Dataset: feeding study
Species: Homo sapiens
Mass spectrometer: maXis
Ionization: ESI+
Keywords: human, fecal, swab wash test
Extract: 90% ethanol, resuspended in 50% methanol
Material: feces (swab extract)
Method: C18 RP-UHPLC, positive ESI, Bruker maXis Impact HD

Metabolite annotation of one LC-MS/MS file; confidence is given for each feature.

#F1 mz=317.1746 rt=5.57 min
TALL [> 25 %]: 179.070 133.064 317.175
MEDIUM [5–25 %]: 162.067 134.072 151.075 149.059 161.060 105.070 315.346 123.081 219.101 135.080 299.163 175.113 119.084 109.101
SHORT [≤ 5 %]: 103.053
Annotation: Ion C19H25O4+, likely [M+H]+ of C19H24O4; structure open. Estimated probability 0.71.
Peak assignments: 103.053 C8H7+ | 105.070 C8H9+ | 109.101 C8H13+ | 119.084 C9H11+ | 133.064 C9H9O+ | 135.080 C9H11O+ | 149.059 C9H9O2+ | 151.075 C9H11O2+ | 161.060 C10H9O2+ | 175.113 C12H15O+ | 179.070 C10H11O3+ | 219.101 C13H15O3+ (C6H10O lost) | 299.163 C19H23O3+ (H2O lost) | 317.175 C19H25O4+ precursor

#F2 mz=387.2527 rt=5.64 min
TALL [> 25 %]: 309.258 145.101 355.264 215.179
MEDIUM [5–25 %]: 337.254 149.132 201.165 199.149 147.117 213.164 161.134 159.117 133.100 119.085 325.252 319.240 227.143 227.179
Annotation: Ion formula C24H35O4+; adduct and structure open. Likely class: Steroids and steroid derivatives. Estimated probability 1.00.
Peak assignments: 119.085 C9H11+ | 133.100 C10H13+ | 145.101 C11H13+ | 147.117 C11H15+ | 149.132 C11H17+ | 159.117 C12H15+ | 161.134 C12H17+ | 199.149 C15H19+ | 201.165 C15H21+ | 213.164 C16H21+ | 215.179 C16H23+ | 227.143 C16H19O+ | 227.179 C17H23+ | 309.258 C23H33+ (CH2O4 lost) | 325.252 C23H33O+ (CH2O3 lost)

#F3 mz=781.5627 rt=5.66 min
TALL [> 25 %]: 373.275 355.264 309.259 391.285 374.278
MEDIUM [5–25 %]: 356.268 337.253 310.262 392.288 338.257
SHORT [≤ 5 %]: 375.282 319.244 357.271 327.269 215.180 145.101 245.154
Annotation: Ion formula C48H77O8+; adduct and structure open. Estimated probability 1.00.
Peak assignments: 309.259 C23H33+ | 337.253 C24H33O+ | 355.264 C24H35O2+ | 373.275 C24H37O3+ | 391.285 C24H39O4+

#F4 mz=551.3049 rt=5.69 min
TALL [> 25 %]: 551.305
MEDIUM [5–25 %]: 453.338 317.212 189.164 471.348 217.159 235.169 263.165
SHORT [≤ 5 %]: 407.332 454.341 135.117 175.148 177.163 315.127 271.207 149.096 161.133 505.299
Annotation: Ion C30H47O7S+, likely [M+H]+ of C30H46O7S; structure open. Likely class: Prenol lipids. Estimated probability 0.99.
Structure candidates for C30H46O7S [M+H]+, most likely first: CC1(C(=O)O)CCC2(C)CCC3(C)C(=CC(=O)C4C5(C)CCC(OS(=O)(=O)O)C(C)(C)C5CCC43C)C2C1 (in silico) (0.20) | something else (0.80)
Peak assignments: 135.117 C10H15+ | 149.096 C10H13O+ | 161.133 C12H17+ | 175.148 C13H19+ | 177.163 C13H21+ | 189.164 C14H21+ | 315.127 C15H23O5S+ | 453.338 C30H45O3+ (H2O4S lost) | 471.348 C30H47O4+ (SO3 lost) | 505.299 C29H45O5S+ (CH2O2 lost) | 551.305 C30H47O7S+ precursor

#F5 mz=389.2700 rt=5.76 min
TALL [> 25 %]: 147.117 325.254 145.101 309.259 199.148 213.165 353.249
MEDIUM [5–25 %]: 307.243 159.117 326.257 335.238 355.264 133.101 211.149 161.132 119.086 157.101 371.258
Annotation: Ion formula C24H37O4+; adduct and structure open. Estimated probability 1.00.
Peak assignments: 119.086 C9H11+ | 133.101 C10H13+ | 145.101 C11H13+ | 147.117 C11H15+ | 157.101 C12H13+ | 159.117 C12H15+ | 161.132 C12H17+ | 199.148 C15H19+ | 211.149 C16H19+ | 213.165 C16H21+ | 307.243 C23H31+ (CH6O4 lost) | 309.259 C23H33+ (CH4O4 lost) | 325.254 C23H33O+ (CH2O2 + H2O lost) | 335.238 C24H31O+ (3 H2O lost) | 353.249 C24H33O2+ (2 H2O lost) | 371.258 C24H35O3+ (H2O lost)

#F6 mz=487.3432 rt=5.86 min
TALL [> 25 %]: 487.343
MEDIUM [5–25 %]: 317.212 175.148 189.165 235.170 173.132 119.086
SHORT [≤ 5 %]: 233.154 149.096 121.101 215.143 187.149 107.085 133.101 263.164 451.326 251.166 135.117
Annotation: Ion C30H47O5+, likely [M+H]+ of C30H46O5; structure open. Likely class: Prenol lipids. Estimated probability 0.94.
Peak assignments: 107.085 C8H11+ | 119.086 C9H11+ | 121.101 C9H13+ | 133.101 C10H13+ | 135.117 C10H15+ | 149.096 C10H13O+ | 173.132 C13H17+ | 175.148 C13H19+ | 187.149 C14H19+ | 189.165 C14H21+ | 215.143 C15H19O+ | 233.154 C15H21O2+ | 235.170 C15H23O2+ | 251.166 C15H23O3+ | 263.164 C16H23O3+ | 317.212 C20H29O3+ | 487.343 C30H47O5+ precursor

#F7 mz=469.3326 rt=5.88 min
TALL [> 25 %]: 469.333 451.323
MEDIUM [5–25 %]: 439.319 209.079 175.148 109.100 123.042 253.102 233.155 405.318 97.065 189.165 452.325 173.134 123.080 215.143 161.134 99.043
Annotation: Ion formula C30H45O4+; adduct and structure open. Estimated probability 1.00.
Structure candidates for C30H44O4 [M+H]+, most likely first: 3-oxoglycyrrhetinic acid, CC1(C(=O)O)CCC2(C)CCC3(C)C(=CC(=O)C4C5(C)CCC(=O)C(C)(C)C5CCC43C)C2C1 (0.30) | something else (0.70)
Peak assignments: 97.065 C6H9O+ | 99.043 C5H7O2+ | 109.100 C8H13+ | 161.134 C12H17+ | 175.148 C13H19+ | 189.165 C14H21+ | 209.079 C11H13O4+ | 215.143 C15H19O+ | 233.155 C15H21O2+ | 405.318 C29H41O+ (CH2O2 + H2O lost) | 439.319 C29H43O3+ (CH2O lost) | 451.323 C30H43O3+ (H2O lost) | 469.333 C30H45O4+ precursor

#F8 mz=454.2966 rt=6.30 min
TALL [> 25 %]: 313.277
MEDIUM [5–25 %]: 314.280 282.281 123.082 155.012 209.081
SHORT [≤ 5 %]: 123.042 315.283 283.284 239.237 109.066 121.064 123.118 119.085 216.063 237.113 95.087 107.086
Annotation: C21H44NO7P, [M+H]+: LPE 16:0 or an isomer (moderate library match). The spectrum gives chain length, not branching or attachment site.
Peak assignments: 123.118 C9H15+ | 239.237 C16H31O+ | 282.281 C18H36NO+ | 313.277 C19H37O3+

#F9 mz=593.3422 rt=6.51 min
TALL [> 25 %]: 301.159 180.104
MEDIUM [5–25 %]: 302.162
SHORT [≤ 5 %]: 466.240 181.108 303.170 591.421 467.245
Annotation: Ion C33H45N4O6+, likely [M+H]+ of C33H44N4O6; structure open. Estimated probability 0.99.
Structure candidates for C33H44N4O6 [M+H]+, most likely first: Urobilinogen, CCC1=C(C)C(Cc2[nH]c(Cc3[nH]c(CC4NC(=O)C(C)=C4CC)c(C)c3CCC(=O)O)c(CCC(=O)O)c2C)NC1=O (0.30) | something else (0.70)
Peak assignments: 301.159 C22H21O+

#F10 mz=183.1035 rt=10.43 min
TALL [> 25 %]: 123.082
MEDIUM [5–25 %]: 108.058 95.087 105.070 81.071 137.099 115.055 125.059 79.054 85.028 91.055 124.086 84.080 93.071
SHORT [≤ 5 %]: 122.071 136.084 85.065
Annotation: Ion formula C10H15O3+; adduct and structure open. Estimated probability 0.99.
Peak assignments: 79.054 C6H7+ | 81.071 C6H9+ | 85.028 C4H5O2+ (C6H10O lost) | 85.065 C5H9O+ (C5H6O2 lost) | 91.055 C7H7+ (C3H8O3 lost) | 93.071 C7H9+ (C3H6O3 lost) | 95.087 C7H11+ (C3H4O3 lost) | 105.070 C8H9+ (C2H6O3 lost) | 115.055 C9H7+ (CH8O3 lost) | 125.059 C7H9O2+ (C3H6O lost)

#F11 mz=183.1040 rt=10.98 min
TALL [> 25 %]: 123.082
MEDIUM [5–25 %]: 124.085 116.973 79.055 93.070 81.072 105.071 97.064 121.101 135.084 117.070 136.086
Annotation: Ion formula C10H15O3+; adduct and structure open. Estimated probability 0.99.
Peak assignments: 79.055 C6H7+ | 93.070 C7H9+ (C3H6O3 lost) | 97.064 C6H9O+ (C4H6O2 lost) | 105.071 C8H9+ (C2H6O3 lost) | 117.070 C9H9+ (CH6O3 lost) | 121.101 C9H13+ (CH2O3 lost)
